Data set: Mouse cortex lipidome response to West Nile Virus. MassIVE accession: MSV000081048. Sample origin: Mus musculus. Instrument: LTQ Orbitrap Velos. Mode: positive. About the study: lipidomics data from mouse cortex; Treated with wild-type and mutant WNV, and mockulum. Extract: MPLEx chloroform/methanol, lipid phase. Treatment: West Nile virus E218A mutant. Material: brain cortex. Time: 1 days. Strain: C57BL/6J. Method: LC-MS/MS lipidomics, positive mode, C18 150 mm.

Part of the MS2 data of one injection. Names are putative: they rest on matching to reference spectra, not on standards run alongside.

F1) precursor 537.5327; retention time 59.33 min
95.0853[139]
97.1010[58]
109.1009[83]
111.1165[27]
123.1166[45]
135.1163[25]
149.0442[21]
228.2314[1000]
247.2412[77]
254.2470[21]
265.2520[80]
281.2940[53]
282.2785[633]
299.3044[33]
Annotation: Ion C34H69N2O2+, likely [M+H]+ of C34H68N2O2; structure open. Likely class: Fatty Acyls. (p = 0.96).
Peak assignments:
- 282.2785 C18H36NO+
- 281.2940 C18H37N2+
- 265.2520 C18H33O+
- 247.2412 C18H31+
- 228.2314 C14H30NO+
- 123.1166 C9H15+
- 109.1009 C8H13+
- 97.1010 C7H13+
- 95.0853 C7H11+

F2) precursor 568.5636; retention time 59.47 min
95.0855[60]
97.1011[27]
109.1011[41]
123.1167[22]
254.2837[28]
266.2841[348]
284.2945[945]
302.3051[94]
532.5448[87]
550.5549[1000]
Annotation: C36H73NO3, seen as [M+H]+: Cer 36:0;O2. Class: ceramide.
Peak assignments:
- 550.5549 C36H72NO2+
- 532.5448 C36H70NO+
- 302.3051 C18H40NO2+
- 284.2945 C18H38NO+
- 266.2841 C18H36N+
- 254.2837 C17H36N+
- 123.1167 C9H15+
- 109.1011 C8H13+
- 97.1011 C7H13+
- 95.0855 C7H11+

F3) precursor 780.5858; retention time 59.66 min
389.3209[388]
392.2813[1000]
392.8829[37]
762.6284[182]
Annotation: The ion is C45H83NO7P+. Likely class: Glycerophospholipids. (p = 0.92).
Peak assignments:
- 389.3209 C29H41+
